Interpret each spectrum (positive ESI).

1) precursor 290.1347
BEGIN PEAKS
[290.135, 10000] C11H20N3O6+ (precursor)
[129.102, 2815] C6H13N2O+
[72.081, 1879] C4H10N+
[146.093, 1205] C5H12N3O2+
[200.103, 1130] C8H14N3O3+ (loss of C3H6O3)
[212.092, 1105] C10H14NO4+ (loss of CH6N2O2)
[200.049, 967]
[166.086, 962] C9H12NO2+
[143.118, 953] C7H15N2O+
[152.071, 844] C8H10NO2+
[87.044, 805] C4H7O2+
[86.060, 762] C4H8NO+
[273.107, 728]
[86.096, 719] C5H12N+
[213.087, 699] C9H13N2O4+ (loss of C2H7NO2)
[230.114, 696] C9H16N3O4+ (loss of C2H4O2)
[157.097, 680] C7H13N2O2+
[81.034, 646] C5H5O+
END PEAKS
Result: Likely formula C11H19N3O6 ([M+H]+, ion C11H20N3O6+). tR 20 s.

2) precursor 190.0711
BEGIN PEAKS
[130.050, 10000] C5H8NO3+ (loss of C2H4O2)
[84.044, 2861] C4H6NO+
[102.055, 1676] C4H8NO2+ (loss of C3H4O3)
[148.061, 1589] C5H10NO4+ (loss of C2H2O)
[72.081, 878] C4H10N+
[101.060, 859] C5H9O2+ (loss of C2H3NO3)
[172.097, 692]
[154.123, 620]
[131.053, 613]
[118.086, 612] C5H12NO2+ (loss of C2O3)
[172.133, 581]
END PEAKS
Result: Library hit: N-acetyl-dl-glutamic acid; C7H11NO5; [M+H]+; CC(=O)NC(CCC(=O)O)C(=O)O. tR 20 s.

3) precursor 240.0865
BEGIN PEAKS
[240.086, 10000] C11H14NO5+ (precursor)
[194.081, 4712] C10H12NO3+ (loss of CH2O2)
[150.055, 2317] C8H8NO2+ (loss of C3H6O3)
[196.097, 1204] C10H14NO3+ (loss of CO2)
[101.060, 980] C5H9O2+
[164.071, 960] C9H10NO2+ (loss of C2H4O3)
[150.091, 897] C9H12NO+ (loss of C2H2O4)
[111.044, 784] C6H7O2+
[123.068, 753] C7H9NO+•
[224.103, 548]
[55.055, 548] C4H7+
[223.107, 521]
[87.044, 508] C4H7O2+
[224.091, 505]
[195.085, 500]
[196.085, 498]
[222.076, 455] C11H12NO4+ (loss of H2O)
[139.087, 450]
END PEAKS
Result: Ion formula C11H14NO5+; adduct and structure open. tR 21 s.

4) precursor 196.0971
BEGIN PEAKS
[96.044, 10000] C5H6NO+
[196.097, 7651] C10H14NO3+ (precursor)
[101.060, 6294] C5H9O2+ (loss of C5H5NO)
[55.055, 3086] C4H7+
[83.049, 1133] C5H7O+
[97.048, 575]
[59.050, 444] C3H7O+
[87.044, 422] C4H7O2+
END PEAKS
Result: Ion formula C10H14NO3+; adduct and structure open. tR 22 s.
Structure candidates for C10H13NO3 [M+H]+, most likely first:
5-(4-oxo-1-pyridinyl)pentanoic acid, O=C(O)CCCCn1ccc(=O)cc1, p=0.14
O=C([O-])CCCC[n+]1cccc(O)c1 (in silico), p=0.03
other, p=0.83

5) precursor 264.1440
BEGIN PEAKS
[200.128, 10000] C10H18NO3+ (loss of CH2O2 + H2O)
[246.133, 9941] C11H20NO5+ (loss of H2O)
[228.123, 5352] C11H18NO4+ (loss of 2 H2O)
[218.139, 3152] C10H20NO4+ (loss of CH2O2)
[86.096, 2512] C5H12N+
[182.118, 1580] C10H16NO2+ (loss of CH6O4)
[247.137, 1450]
[131.058, 1343]
[201.132, 1107]
[132.102, 842] C6H14NO2+
[229.126, 706]
[122.071, 665]
[264.144, 570] C11H22NO6+ (precursor)
[88.039, 510] C3H6NO2+
[98.096, 464] C6H12N+
[219.142, 418]
[210.113, 414] C11H16NO3+ (loss of 3 H2O)
END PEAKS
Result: Level 3: related to the [M+H]+ ion of a known compound, CC(C)CC(NC(C=O)C(O)C(O)C(O)CO)C(=O)O, with -CH2O (-30.0106 Da). That gives C11H21NO6 ([M+H]+). Treat the relationship as a lead only. tR 22 s.

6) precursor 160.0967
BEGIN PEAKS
[142.086, 10000] C7H12NO2+ (loss of H2O)
[98.060, 6914] C5H8NO+ (loss of C2H6O2)
[160.097, 3179] C7H14NO3+ (precursor)
[113.964, 2808]
[101.060, 1362] C5H9O2+ (loss of C2H5NO)
[124.076, 1025] C7H10NO+ (loss of 2 H2O)
[86.060, 958] C4H8NO+ (loss of C3H6O2)
[60.081, 721] C3H10N+
[143.090, 721]
[131.974, 703]
[70.065, 539] C4H8N+ (loss of C3H6O3)
[72.937, 414]
END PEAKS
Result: Likely formula C7H13NO3 ([M+H]+, ion C7H14NO3+). tR 23 s.
Structure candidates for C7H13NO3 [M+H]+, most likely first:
1-(2,3-dihydroxypropyl)pyrrolidin-2-one, O=C1CCCN1CC(O)CO (in silico), p=0.12
other, p=0.88

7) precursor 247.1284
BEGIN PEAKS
[183.113, 10000] C9H15N2O2+ (loss of CH2O2 + H2O)
[72.081, 8857] C4H10N+
[86.096, 8774] C5H12N+
[118.086, 5059] C5H12NO2+
[229.118, 4883] C10H17N2O4+ (loss of H2O)
[84.044, 3960] C4H6NO+
[99.044, 2413] C5H7O2+
[200.128, 2042]
[148.061, 1754] C5H10NO4+ (loss of C5H9NO)
[102.055, 1454] C4H8NO2+
[230.139, 1385]
[132.102, 1226] C6H14NO2+
[98.060, 1180] C5H8NO+
[184.116, 1169]
[204.123, 1063] C9H18NO4+ (loss of HNCO)
[158.117, 974] C8H16NO2+ (loss of C2H3NO3)
[201.132, 967]
[86.060, 909] C4H8NO+
END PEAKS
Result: Likely formula C10H18N2O5 ([M+H]+, ion C10H19N2O5+). Likely class: Carboxylic acids and derivatives. tR 23 s.
Structure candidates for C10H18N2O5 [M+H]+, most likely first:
H-glu-val-oh, CC(C)C(NC(=O)C(N)CCC(=O)O)C(=O)O, p=0.49
gamma-glutamylvaline, CC(C)C(NC(=O)CCC(N)C(=O)O)C(=O)O, p=0.09
other, p=0.42

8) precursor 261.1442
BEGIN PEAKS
[86.096, 10000] C5H12N+
[148.061, 2089] C5H10NO4+
[118.086, 1654] C5H12NO2+
[261.144, 1299] C11H21N2O5+ (precursor)
[146.027, 959]
[101.060, 790]
[100.021, 703]
[141.066, 661]
[100.076, 577] C5H10NO+
[130.050, 534] C5H8NO3+
[87.100, 487]
[86.060, 435]
[69.070, 427] C5H9+
[85.028, 412] C4H5O2+
[244.118, 406]
END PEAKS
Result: Tentative: Leu-Glu (C11H20N2O5, [M+H]+), CC(C)CC(N)C(=O)NC(CCC(=O)O)C(=O)O, or a close isomer. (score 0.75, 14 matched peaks). tR 23 s.

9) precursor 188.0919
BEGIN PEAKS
[170.081, 10000] C8H12NO3+ (loss of H2O)
[84.044, 7354] C4H6NO+
[86.096, 5557] C5H12N+
[130.050, 3936] C5H8NO3+ (loss of C3H6O)
[142.086, 1973] C7H12NO2+ (loss of CH2O2)
[124.076, 1472] C7H10NO+ (loss of CH2O2 + H2O)
[142.123, 1239]
[144.138, 1052]
[188.092, 1049] C8H14NO4+ (precursor)
[96.081, 1012] C6H10N+ (loss of C2H4O4)
[171.084, 899]
[72.081, 850] C4H10N+
[130.086, 847] C6H12NO2+ (loss of C2H2O2)
[102.055, 676] C4H8NO2+ (loss of C4H6O2)
[128.071, 657] C6H10NO2+ (loss of C2H4O2)
[148.060, 653] C5H10NO4+ (loss of C3H4)
[172.097, 589]
[112.076, 563] C6H10NO+ (loss of C2H4O3)
END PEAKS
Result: Ion formula C8H14NO4+; adduct and structure open. tR 23 s.

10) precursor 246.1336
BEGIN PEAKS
[200.128, 10000] C10H18NO3+ (loss of CH2O2)
[246.133, 9443] C11H20NO5+ (precursor)
[86.096, 7798] C5H12N+
[183.113, 5293]
[228.123, 4297] C11H18NO4+ (loss of H2O)
[182.118, 3774] C10H16NO2+ (loss of CH2O2 + H2O)
[72.081, 3762] C4H10N+
[118.086, 2325] C5H12NO2+
[229.117, 2157]
[84.044, 2134] C4H6NO+
[70.065, 2018] C4H8N+
[99.044, 1874] C5H7O2+
[128.071, 1766] C6H10NO2+
[131.058, 1447]
[201.132, 1265]
[87.031, 1254]
[218.139, 1230] C10H20NO4+ (loss of CO)
[132.102, 1217] C6H14NO2+
END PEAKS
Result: Ion formula C11H20NO5+; adduct and structure open. tR 24 s.

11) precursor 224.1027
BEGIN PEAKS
[206.093, 10000] C10H12N3O2+ (loss of H2O)
[112.051, 5791] C4H6N3O+
[108.044, 2507] C6H6NO+
[164.082, 2061] C8H10N3O+ (loss of C2H4O2)
[207.113, 1945]
[101.060, 1793] C5H9O2+
[123.092, 1688] C7H11N2+
[207.096, 1486]
[100.076, 1084] C5H10NO+
[122.060, 925] C7H8NO+
[179.118, 920]
[55.055, 901] C4H7+
[179.070, 696]
[126.055, 645] C6H8NO2+ (loss of C4H6N2O)
[206.045, 612]
[200.973, 583]
[178.050, 581] C9H8NO3+ (loss of CH6N2)
[125.071, 573] C6H9N2O+ (loss of C4H5NO2)
END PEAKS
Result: Ion formula C10H14N3O3+; adduct and structure open. tR 26 s.

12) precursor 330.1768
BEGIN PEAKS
[116.071, 10000]
[173.081, 9902] C8H13O4+
[155.070, 8813] C8H11O3+
[97.028, 6714] C5H5O2+
[72.081, 5332]
[113.060, 4451] C6H9O2+
[87.044, 3679] C4H7O2+
[115.039, 2834] C5H7O3+
[129.102, 2651]
[59.050, 2505] C3H7O+
[183.065, 2451] C9H11O4+
[57.034, 2438] C3H5O+
[136.062, 2407]
[70.065, 2389]
[259.117, 2253] C12H19O6+ (loss of H9NO3)
[86.096, 2156]
[125.023, 1934] C6H5O3+
[295.139, 1868] C12H23O8+ (loss of H2O + NH3)
END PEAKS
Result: Ion formula C12H28NO9+; adduct and structure open. tR 27 s.

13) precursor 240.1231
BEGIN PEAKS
[240.123, 10000] C12H18NO4+ (precursor)
[222.112, 3738] C12H16NO3+ (loss of H2O)
[101.060, 3728] C5H9O2+
[140.071, 2871] C7H10NO2+
[122.060, 2830] C7H8NO+
[138.092, 2808] C8H12NO+
[55.055, 1797] C4H7+
[140.034, 1760] C6H6NO3+
[223.144, 1605]
[124.039, 1255] C6H6NO2+
[108.044, 1151] C6H6NO+
[224.092, 1060] C11H14NO4+ (loss of CH4)
[193.930, 1052]
[136.076, 996] C8H10NO+
[87.044, 947] C4H7O2+
[141.066, 915]
[142.050, 898] C6H8NO3+ (loss of C6H10O)
[223.107, 878]
END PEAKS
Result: Ion formula C12H18NO4+; adduct and structure open. tR 28 s.

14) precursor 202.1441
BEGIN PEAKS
[144.102, 10000] C7H14NO2+ (loss of C3H6O)
[116.107, 3877] C6H14NO+ (loss of C4H6O2)
[98.096, 3755] C6H12N+
[184.097, 1436]
[88.039, 1334] C3H6NO2+
[156.138, 1290] C9H18NO+ (loss of CH2O2)
[130.050, 1166] C5H8NO3+ (loss of C5H12)
[202.144, 992] C10H20NO3+ (precursor)
[145.105, 724]
[84.044, 622] C4H6NO+
[156.102, 532] C8H14NO2+ (loss of C2H6O)
[86.096, 515] C5H12N+
[158.117, 503] C8H16NO2+ (loss of C2H4O)
[97.028, 498] C5H5O2+
[144.066, 476] C6H10NO3+ (loss of C4H10)
END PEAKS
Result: Likely formula C10H19NO3 ([M+H]+, ion C10H20NO3+). tR 29 s.
Structure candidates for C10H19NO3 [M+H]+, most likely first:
CCC(C)C(NCCC(C)=O)C(=O)O (in silico), p=0.05
CC(=O)CC(C)NC(C(=O)O)C(C)C, p=0.05
CC(=O)CCNC(CC(C)C)C(=O)O (in silico), p=0.04
other, p=0.86

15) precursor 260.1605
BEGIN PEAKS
[86.096, 10000] C5H12N+
[242.150, 8540] C11H20N3O3+ (loss of H2O)
[197.129, 7334] C10H17N2O2+ (loss of CH5NO2)
[143.118, 4985] C7H15N2O+
[83.060, 4053] C4H7N2+
[84.044, 3657] C4H6NO+
[243.134, 3154] C11H19N2O4+ (loss of NH3)
[132.102, 2886] C6H14NO2+
[196.145, 2274] C10H18N3O+ (loss of CH2O2 + H2O)
[129.066, 2262] C5H9N2O2+
[243.153, 1365]
[118.086, 1070] C5H12NO2+
[198.132, 859]
[74.060, 823] C3H8NO+
[100.076, 815] C5H10NO+
[101.071, 753] C4H9N2O+
[101.060, 673] C5H9O2+
[75.055, 651] C2H7N2O+
END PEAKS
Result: Likely formula C11H21N3O4 ([M+H]+, ion C11H22N3O4+). Likely class: Carboxylic acids and derivatives. tR 32 s.
Structure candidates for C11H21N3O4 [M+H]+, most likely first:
Gln-Ile, CCC(C)C(NC(=O)C(N)CCC(N)=O)C(=O)O, p=0.10
Gln-Leu, CC(C)CC(NC(=O)C(N)CCC(N)=O)C(=O)O, p=0.06
other, p=0.84

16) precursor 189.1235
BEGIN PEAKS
[86.096, 10000] C5H12N+
[143.118, 8213] C7H15N2O+ (loss of CH2O2)
[132.102, 5024] C6H14NO2+ (loss of C2H3NO)
[126.091, 2749] C7H12NO+ (loss of CH5NO2)
[75.055, 2498] C2H7N2O+
[144.102, 2122] C7H14NO2+ (loss of CH3NO)
[172.097, 1276] C8H14NO3+ (loss of NH3)
[100.076, 1053] C5H10NO+ (loss of C3H7NO2)
[130.050, 808] C5H8NO3+ (loss of C3H9N)
[144.121, 665]
[87.100, 636]
[101.060, 616] C5H9O2+ (loss of C3H8N2O)
[69.070, 415] C5H9+
END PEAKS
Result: Likely formula C8H16N2O3 ([M+H]+, ion C8H17N2O3+). tR 33 s.
Structure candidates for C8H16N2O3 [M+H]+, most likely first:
Gly-Ile, CCC(C)C(NC(=O)CN)C(=O)O, p=0.21
Gly-Leu, CC(C)CC(NC(=O)CN)C(=O)O, p=0.04
other, p=0.75

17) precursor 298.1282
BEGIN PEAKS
[280.118, 10000] C14H18NO5+ (loss of H2O)
[234.112, 9502] C13H16NO3+ (loss of CH2O2 + H2O)
[262.107, 7461] C14H16NO4+ (loss of 2 H2O)
[120.081, 5356] C8H10N+
[131.058, 2117]
[132.081, 2074] C9H10N+
[126.055, 1984] C6H8NO2+
[281.122, 1942]
[85.028, 1648] C4H5O2+
[166.086, 1624] C9H12NO2+
[144.081, 1559] C10H10N+
[91.054, 1545] C7H7+
[235.116, 1392]
[226.107, 1376] C11H16NO4+ (loss of C3H4O2)
[298.128, 1355] C14H20NO6+ (precursor)
[156.081, 1335] C11H10N+
[216.101, 1248] C13H14NO2+ (loss of CH6O4)
[198.092, 1232] C13H12NO+
END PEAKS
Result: Likely formula C14H19NO6 ([M+H]+, ion C14H20NO6+). tR 33 s.
Structure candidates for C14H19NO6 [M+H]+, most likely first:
O=C(O)C(Cc1ccccc1)NCC1(O)OCC(O)C1O, p=0.24
O=C(O)C(Cc1ccccc1)NCC(=O)C(O)C(O)CO, p=0.19
other, p=0.57

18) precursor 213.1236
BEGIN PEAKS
[89.060, 10000] C4H9O2+
[116.071, 7969] C5H10NO2+ (loss of C5H7NO)
[195.123, 5908]
[213.124, 5605] C10H17N2O3+ (precursor)
[195.113, 5449] C10H15N2O2+ (loss of H2O)
[133.086, 4348] C6H13O3+ (loss of C4H4N2)
[72.081, 3904] C4H10N+
[177.102, 3162] C10H13N2O+ (loss of 2 H2O)
[196.097, 2095] C10H14NO3+ (loss of NH3)
[88.076, 1741] C4H10NO+
[185.103, 1460]
[196.127, 1239]
[178.086, 1069] C10H12NO2+ (loss of H2O + NH3)
[90.063, 1061]
[70.065, 1022] C4H8N+
[197.092, 1003] C9H13N2O3+ (loss of CH4)
[126.055, 881] C6H8NO2+ (loss of C4H9NO)
[172.952, 858]
END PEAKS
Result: Likely formula C10H16N2O3 ([M+H]+, ion C10H17N2O3+). tR 34 s.
Structure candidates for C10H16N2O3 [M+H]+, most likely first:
OCCc1cnc(CCO)c(CCO)n1 (in silico), p=0.13
other, p=0.87

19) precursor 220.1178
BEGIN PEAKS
[90.055, 10000] C3H8NO2+
[220.118, 3579] C9H18NO5+ (precursor)
[202.108, 3140] C9H16NO4+ (loss of H2O)
[184.097, 2375] C9H14NO3+ (loss of 2 H2O)
[116.034, 1580] C4H6NO3+
[124.076, 1084] C7H10NO+ (loss of C2H8O4)
[72.045, 853] C3H6NO+
[85.065, 720] C5H9O+
[103.075, 685] C5H11O2+
[98.024, 668] C4H4NO2+
[142.086, 572] C7H12NO2+ (loss of C2H6O3)
END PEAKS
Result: Neutral formula C9H17NO5 ([M+H]+); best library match pantothenic acid, SMILES CC(C)(CO)C(O)C(=O)NCCC(=O)O. Isomers are not excluded. tR 35 s.

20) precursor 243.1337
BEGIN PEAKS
[86.096, 10000] C5H12N+
[197.129, 6978] C10H17N2O2+ (loss of CH2O2)
[84.044, 6968] C4H6NO+
[243.134, 6060] C11H19N2O4+ (precursor)
[132.102, 3862] C6H14NO2+
[129.066, 3584] C5H9N2O2+
[200.092, 3513] C9H14NO4+ (loss of C2H5N)
[154.086, 2795] C8H12NO2+ (loss of C3H7NO2)
[225.123, 2396] C11H17N2O3+ (loss of H2O)
[142.050, 1733] C6H8NO3+
[121.065, 1464] C8H9O+
[70.065, 1203] C4H8N+
[101.060, 1203] C5H9O2+
[165.091, 984] C10H13O2+ (loss of CH6N2O2)
[100.076, 983] C5H10NO+
[206.092, 975]
[84.081, 969] C5H10N+
[198.132, 969]
END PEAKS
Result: Ion formula C11H19N2O4+; adduct and structure open. tR 35 s.

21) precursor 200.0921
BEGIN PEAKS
[154.086, 10000] C8H12NO2+ (loss of CH2O2)
[200.092, 2295] C9H14NO4+ (precursor)
[126.091, 1373] C7H12NO+ (loss of C2H2O3)
[88.039, 1121] C3H6NO2+
[155.090, 929]
[182.081, 692] C9H12NO3+ (loss of H2O)
[128.951, 443]
[130.050, 421] C5H8NO3+ (loss of C4H6O)
END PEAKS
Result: Ion formula probably C9H14NO4+. Likely class: Carboxylic acids and derivatives. tR 35 s.

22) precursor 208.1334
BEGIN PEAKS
[208.133, 10000] C12H18NO2+ (precursor)
[148.112, 7891] C10H14N+ (loss of C2H4O2)
[108.081, 7856] C7H10N+
[110.060, 5479] C6H8NO+ (loss of C6H10O)
[101.060, 4421] C5H9O2+
[87.044, 3899] C4H7O2+
[103.039, 3479]
[84.081, 3081] C5H10N+
[55.055, 2385] C4H7+
[184.970, 1696]
[59.050, 1693] C3H7O+
[163.096, 1470]
[89.060, 1385]
[83.049, 1016] C5H7O+
[146.060, 935] C9H8NO+ (loss of C3H10O)
[70.065, 798] C4H8N+
[192.066, 791]
[103.075, 777] C5H11O2+
END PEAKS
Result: Ion formula C12H18NO2+; adduct and structure open. tR 36 s.

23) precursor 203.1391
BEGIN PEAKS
[100.076, 10000] C5H10NO+
[132.102, 8828] C6H14NO2+ (loss of C3H5NO)
[86.096, 7827] C5H12N+
[88.039, 2230] C3H6NO2+
[157.134, 1537] C8H17N2O+ (loss of CH2O2)
[109.065, 1320] C7H9O+ (loss of C2H10N2O2)
[169.086, 996]
[112.076, 977] C6H10NO+ (loss of C3H9NO2)
[160.097, 896] C7H14NO3+ (loss of C2H5N)
[179.991, 870]
[158.154, 791]
[97.028, 751] C5H5O2+
[144.102, 747] C7H14NO2+ (loss of C2H5NO)
[123.080, 632] C8H11O+ (loss of CH8N2O2)
[133.106, 625]
[140.071, 614] C7H10NO2+ (loss of C2H9NO)
[86.060, 597] C4H8NO+
[186.113, 580] C9H16NO3+ (loss of NH3)
END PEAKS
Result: Likely formula C9H18N2O3 ([M+H]+, ion C9H19N2O3+). tR 36 s.
Structure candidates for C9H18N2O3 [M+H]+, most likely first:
Ala-Leu, CC(C)CC(NC(=O)C(C)N)C(=O)O, p=0.11
Ala-Ile, CCC(C)C(NC(=O)C(C)N)C(=O)O, p=0.08
other, p=0.81

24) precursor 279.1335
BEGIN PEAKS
[136.076, 10000] C8H10NO+
[116.071, 8267] C5H10NO2+
[279.134, 4236] C14H19N2O4+ (precursor)
[261.123, 2571]
[138.066, 2532]
[120.081, 1957] C8H10N+
[72.081, 1428] C4H10N+
[70.065, 1124] C4H8N+
[149.024, 945] C8H5O3+
[263.139, 814]
[137.080, 754]
[262.128, 610]
[234.113, 583] C13H16NO3+ (loss of CH3NO)
[123.044, 545]
[91.054, 485] C7H7+
[83.049, 480]
[85.029, 472] C4H5O2+
[101.060, 456]
END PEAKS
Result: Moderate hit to tyrosyl-proline, NC(Cc1ccc(O)cc1)C(=O)N1CCCC1C(=O)O; C14H18N2O4 as [M+H]+. The formula is firmer than the structure. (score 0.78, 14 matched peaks). tR 38 s.

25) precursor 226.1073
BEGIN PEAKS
[226.107, 10000] C11H16NO4+ (precursor)
[126.055, 3167] C6H8NO2+
[101.060, 1460] C5H9O2+
[55.055, 1018] C4H7+
[133.032, 823]
[208.097, 674] C11H14NO3+ (loss of H2O)
[127.050, 653]
[82.065, 496] C5H8N+
[182.118, 489] C10H16NO2+ (loss of CO2)
[180.066, 381] C9H10NO3+ (loss of C2H6O)
[207.113, 376]
[70.065, 345] C4H8N+
[166.086, 291] C9H12NO2+ (loss of C2H4O2)
[83.049, 273] C5H7O+
[209.092, 265]
[127.039, 245] C6H7O3+ (loss of C5H9NO)
[164.107, 231] C10H14NO+ (loss of CH2O3)
[210.076, 208] C10H12NO4+ (loss of CH4)
END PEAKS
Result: Ion formula C11H16NO4+; adduct and structure open. tR 39 s.

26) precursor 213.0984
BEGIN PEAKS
[185.104, 10000] C7H13N4O2+ (loss of CO)
[197.092, 3718]
[170.080, 2754] C6H10N4O2+•
[179.082, 2568]
[88.076, 1399] C4H10NO+
[168.066, 1103]
[137.071, 1011] C7H9N2O+ (loss of CH4N2O2)
[167.082, 914]
[186.107, 906]
[151.086, 706]
[97.040, 679] C4H5N2O+
[101.060, 626] C5H9O2+
[150.055, 576]
[195.113, 561]
[140.071, 541] C7H10NO2+ (loss of CH3N3O)
[100.076, 524] C5H10NO+
[70.065, 487] C4H8N+
[168.102, 454]
END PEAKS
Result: Likely formula C8H12N4O3 ([M+H]+, ion C8H13N4O3+). tR 39 s.
Structure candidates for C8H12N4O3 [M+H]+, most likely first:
CN(C=O)c1c(N)n(C)c(=O)n(C)c1=O, p=0.48
other, p=0.52

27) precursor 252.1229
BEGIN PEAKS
[252.123, 10000] C13H18NO4+ (precursor)
[152.071, 7456] C8H10NO2+
[101.060, 5220] C5H9O2+
[55.055, 3735] C4H7+
[137.046, 2544]
[83.049, 1354] C5H7O+
[208.097, 1346] C11H14NO3+ (loss of C2H4O)
[87.044, 1216] C4H7O2+
[70.065, 1053] C4H8N+
[123.044, 1005] C7H7O2+
[166.086, 1003] C9H12NO2+ (loss of C4H6O2)
[235.144, 945]
[192.102, 908] C11H14NO2+ (loss of C2H4O2)
[236.092, 903] C12H14NO4+ (loss of CH4)
[130.086, 867] C6H12NO2+
[153.066, 811]
[236.103, 773]
[72.081, 765] C4H10N+
END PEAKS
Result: Ion formula C13H18NO4+; adduct and structure open. tR 41 s.

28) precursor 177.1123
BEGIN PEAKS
[97.065, 10000] C6H9O+ (loss of C2H8O3)
[141.091, 7358] C8H13O2+ (loss of 2 H2O)
[172.952, 1572]
[128.951, 1276]
[123.081, 887] C8H11O+ (loss of 3 H2O)
[95.085, 790] C7H11+ (loss of CH6O4)
[142.094, 696]
[154.942, 611]
[98.068, 605]
[81.070, 571] C6H9+ (loss of C2H8O4)
[135.946, 541]
[131.974, 469]
[146.961, 468]
[88.968, 424]
END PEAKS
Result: Likely formula C8H16O4 ([M+H]+, ion C8H17O4+). tR 42 s.
Structure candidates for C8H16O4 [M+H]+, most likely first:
CC(O)C1(O)CCC(O)OC1C (in silico), p=0.18
2,3-Dihydropyrenophorolic acid, CC(O)CCC(O)CCC(=O)O, p=0.04
other, p=0.78

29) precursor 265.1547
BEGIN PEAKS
[265.155, 10000] C14H21N2O3+ (precursor)
[165.102, 2334] C9H13N2O+
[122.071, 665]
[101.060, 497] C5H9O2+
[55.055, 314] C4H7+
[166.105, 291]
[166.086, 207] C9H12NO2+ (loss of C5H9NO)
[220.108, 151]
[247.107, 147]
[207.113, 122] C11H15N2O2+ (loss of C3H6O)
[59.050, 114] C3H7O+
[172.952, 97]
[128.052, 96]
END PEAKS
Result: Ion formula C14H21N2O3+; adduct and structure open. tR 44 s.
